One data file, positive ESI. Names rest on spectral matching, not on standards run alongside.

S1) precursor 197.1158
(81.0695 49) "C6H9+ loss of C5H8O3", (93.0692 84) "C7H9+ loss of C4H8O3", (95.0485 64) "C6H7O+ loss of C5H10O2", (105.0692 64) "C8H9+ loss of C3H8O3", (107.0848 346) "C8H11+ loss of C3H6O3", (113.9629 47), (119.0846 46) "C9H11+ loss of C2H6O3", (133.1003 301) "C10H13+ loss of CH2O2 + H2O", (135.1160 463) "C10H15+ loss of CH2O3", (137.0951 46) "C9H13O+ loss of C2H4O2", (151.1104 56) "C10H15O+ loss of CH2O2", (161.0950 285) "C11H13O+ loss of 2 H2O", (179.1056 886) "C11H15O2+ loss of H2O", (197.1155 999) "C11H17O3+ (precursor)"
Annotation: [M+H]+ of Loliolide (C11H16O3); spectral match. CC1(C)CC(O)CC2(C)OC(=O)C=C12. Belongs to Organoheterocyclic compounds > Benzofurans. Eluted at 14.4 min.

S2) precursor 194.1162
(82.9329 16), (107.0485 45) "C7H7O+ loss of C4H9NO", (107.9591 24), (108.9603 59), (111.9677 57), (129.9780 42), (135.0432 478) "C8H7O2+ loss of C3H9N", (141.9695 55), (142.9771 34), (152.9510 14), (170.9592 19), (170.9719 102), (188.9234 16), (194.1163 999) "C11H16NO2+ (precursor)"
Annotation: The ion is C11H16NO2+. Estimated probability 0.96. Eluted at 13.7 min.
Structure candidates for C11H16NO2 [M]+, most likely first: 0.30 (4-carboxyphenyl)methyl-trimethylazanium, C[N+](C)(C)Cc1ccc(C(=O)O)cc1 | 0.70 none of these

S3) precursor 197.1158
(93.0694 87) "C7H9+ loss of C4H8O3", (105.0689 62) "C8H9+ loss of C3H8O3", (107.0848 383) "C8H11+ loss of C3H6O3", (109.1004 58) "C8H13+ loss of C3H4O3", (113.9629 61), (119.0849 41) "C9H11+ loss of C2H6O3", (121.0641 48) "C8H9O+ loss of C3H8O2", (133.1002 290) "C10H13+ loss of CH2O2 + H2O", (135.1159 478) "C10H15+ loss of CH2O3", (151.1105 41) "C10H15O+ loss of CH2O2", (155.9733 47), (161.0952 230) "C11H13O+ loss of 2 H2O", (179.1055 979) "C11H15O2+ loss of H2O", (197.1157 999) "C11H17O3+ (precursor)"
Annotation: [M+H]+, C11H16O3, CC1(C)CC(O)CC2(C)OC(=O)C=C12, Loliolide [level 2] Isomers are not excluded. Belongs to Benzofurans. Eluted at 14.1 min.

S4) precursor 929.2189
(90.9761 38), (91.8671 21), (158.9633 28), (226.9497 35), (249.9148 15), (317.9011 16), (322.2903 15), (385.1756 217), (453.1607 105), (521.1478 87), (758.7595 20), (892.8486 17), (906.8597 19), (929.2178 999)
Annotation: Unassigned. Eluted at 13.1 min.

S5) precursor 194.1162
(82.9328 14), (107.0487 38) "C7H7O+ loss of C4H9NO", (107.9592 15), (108.9604 73), (111.9676 73), (129.9781 43), (130.0162 15), (135.0432 467) "C8H7O2+ loss of C3H9N", (141.9695 55), (142.9772 36), (152.9498 17), (170.9720 100), (188.9234 14), (194.1163 999) "C11H16NO2+ (precursor)"
Annotation: The ion is C11H16NO2+. Estimated probability 0.96. Eluted at 13.6 min.
Structure candidates for C11H16NO2 [M]+, most likely first: 0.30 (4-carboxyphenyl)methyl-trimethylazanium, C[N+](C)(C)Cc1ccc(C(=O)O)cc1 | 0.70 none of these

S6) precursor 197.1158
(93.0693 112) "C7H9+ loss of C4H8O3", (95.0484 51) "C6H7O+ loss of C5H10O2", (105.0689 57) "C8H9+ loss of C3H8O3", (107.0849 350) "C8H11+ loss of C3H6O3", (109.1004 53) "C8H13+ loss of C3H4O3", (113.9630 102), (131.9733 78), (133.1003 326) "C10H13+ loss of CH2O2 + H2O", (135.1159 576) "C10H15+ loss of CH2O3", (137.0950 66) "C9H13O+ loss of C2H4O2", (151.1108 54) "C10H15O+ loss of CH2O2", (161.0950 258) "C11H13O+ loss of 2 H2O", (179.1055 999) "C11H15O2+ loss of H2O", (197.1156 954) "C11H17O3+ (precursor)"
Annotation: Level 2: Loliolide | C11H16O3 | [M+H]+ | CC1(C)CC(O)CC2(C)OC(=O)C=C12. Class: Organoheterocyclic compounds > Benzofurans. Eluted at 13.8 min.

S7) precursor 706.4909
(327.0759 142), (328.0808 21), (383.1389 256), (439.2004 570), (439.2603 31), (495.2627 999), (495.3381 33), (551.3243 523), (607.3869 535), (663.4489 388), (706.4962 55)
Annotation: No confident match or formula. Eluted at 13.0 min.

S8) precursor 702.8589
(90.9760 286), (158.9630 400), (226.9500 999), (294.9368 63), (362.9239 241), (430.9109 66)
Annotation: Unassigned. Eluted at 13.1 min.

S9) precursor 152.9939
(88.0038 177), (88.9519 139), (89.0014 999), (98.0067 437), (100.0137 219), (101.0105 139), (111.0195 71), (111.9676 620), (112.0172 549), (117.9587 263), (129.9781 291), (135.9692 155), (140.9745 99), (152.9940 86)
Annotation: Unassigned. Eluted at 13.2 min.

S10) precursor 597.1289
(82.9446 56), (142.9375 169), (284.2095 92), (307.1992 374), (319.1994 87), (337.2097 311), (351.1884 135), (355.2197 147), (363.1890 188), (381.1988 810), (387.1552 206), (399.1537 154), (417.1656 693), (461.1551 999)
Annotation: Unknown. Eluted at 13.0 min.

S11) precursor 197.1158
(93.0692 98) "C7H9+ loss of C4H8O3", (95.0485 50) "C6H7O+ loss of C5H10O2", (105.0692 57) "C8H9+ loss of C3H8O3", (107.0848 363) "C8H11+ loss of C3H6O3", (109.1004 49) "C8H13+ loss of C3H4O3", (113.9631 99), (131.9731 61), (133.1003 327) "C10H13+ loss of CH2O2 + H2O", (135.1159 505) "C10H15+ loss of CH2O3", (151.1109 71) "C10H15O+ loss of CH2O2", (155.1051 50), (161.0950 304) "C11H13O+ loss of 2 H2O", (179.1055 999) "C11H15O2+ loss of H2O", (197.1155 937) "C11H17O3+ (precursor)"
Annotation: Neutral formula C11H16O3 ([M+H]+); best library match Loliolide, SMILES CC1(C)CC(O)CC2(C)OC(=O)C=C12. (Organoheterocyclic compounds > Benzofurans). Eluted at 14.0 min.

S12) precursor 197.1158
(93.0691 89) "C7H9+ loss of C4H8O3", (95.0848 45) "C7H11+ loss of C4H6O3", (105.0691 62) "C8H9+ loss of C3H8O3", (107.0848 345) "C8H11+ loss of C3H6O3", (109.1002 67) "C8H13+ loss of C3H4O3", (113.9629 70), (119.0845 54) "C9H11+ loss of C2H6O3", (131.9735 56), (133.1003 338) "C10H13+ loss of CH2O2 + H2O", (135.1159 543) "C10H15+ loss of CH2O3", (151.1107 63) "C10H15O+ loss of CH2O2", (161.0952 266) "C11H13O+ loss of 2 H2O", (179.1055 999) "C11H15O2+ loss of H2O", (197.1155 988) "C11H17O3+ (precursor)"
Annotation: Level 2: Loliolide | C11H16O3 | [M+H]+ | CC1(C)CC(O)CC2(C)OC(=O)C=C12. Class: Benzofurans. Eluted at 15.0 min.

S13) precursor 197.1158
(93.0695 93) "C7H9+ loss of C4H8O3", (95.0484 61) "C6H7O+ loss of C5H10O2", (95.0849 52) "C7H11+ loss of C4H6O3", (105.0691 66) "C8H9+ loss of C3H8O3", (107.0849 336) "C8H11+ loss of C3H6O3", (109.1003 53) "C8H13+ loss of C3H4O3", (113.9626 45), (133.1004 296) "C10H13+ loss of CH2O2 + H2O", (135.1160 485) "C10H15+ loss of CH2O3", (137.0949 46) "C9H13O+ loss of C2H4O2", (151.1105 55) "C10H15O+ loss of CH2O2", (161.0953 230) "C11H13O+ loss of 2 H2O", (179.1056 999) "C11H15O2+ loss of H2O", (197.1155 917) "C11H17O3+ (precursor)"
Annotation: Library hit: Loliolide; C11H16O3; [M+H]+; CC1(C)CC(O)CC2(C)OC(=O)C=C12. A positional isomer or stereoisomer could give the same spectrum. Compound class: Organoheterocyclic compounds > Benzofurans. Eluted at 14.3 min.

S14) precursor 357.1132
(117.0538 21), (159.0642 224) "C7H11O4+ loss of C7H11NaO5", (237.0712 75) "C10H14NaO5+ loss of C4H8O4", (275.1099 34), (297.0925 999) "C12H18NaO7+ loss of C2H4O2", (327.1757 100), (357.1115 789) "C14H22NaO9+ (precursor)"
Annotation: Likely formula C14H22O9 ([M+Na]+, ion C14H22NaO9+). Estimated probability 0.99. Eluted at 13.0 min.
Structure candidates for C14H22O9 [M+Na]+, most likely first: 0.37 [2-acetyloxy-3-(2,3-diacetyloxypropoxy)propyl] acetate, CC(=O)OCC(COCC(COC(C)=O)OC(C)=O)OC(C)=O | 0.12 CC(=O)OCC(COC(C)=O)OC(COC(C)=O)COC(C)=O | 0.09 CC(=O)OCC(COC(C)=O)OCC(COC(C)=O)OC(C)=O | 0.03 CC(=O)OC(OC(C)=O)C(C)OC(C)C(OC(C)=O)OC(C)=O | 0.39 none of these

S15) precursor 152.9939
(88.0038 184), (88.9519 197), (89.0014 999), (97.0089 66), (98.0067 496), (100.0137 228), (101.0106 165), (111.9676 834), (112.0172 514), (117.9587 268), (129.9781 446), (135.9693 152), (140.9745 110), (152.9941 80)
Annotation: Unknown. Eluted at 13.3 min.

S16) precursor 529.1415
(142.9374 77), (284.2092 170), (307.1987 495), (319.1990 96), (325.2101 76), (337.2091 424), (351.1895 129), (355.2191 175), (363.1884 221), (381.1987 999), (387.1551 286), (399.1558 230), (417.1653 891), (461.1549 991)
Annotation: Not annotated. Eluted at 13.0 min.

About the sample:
Source given for the study: environmental samples
Mass spectrometer: Q Exactive
Bloom: 2
Time: time point A
Setting: BEAST 2018 mesocosm experiment
Material: sea spray aerosol
Data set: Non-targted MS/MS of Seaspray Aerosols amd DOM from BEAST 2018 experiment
Tags: DOM, Seaspray, Aerosol
Accession: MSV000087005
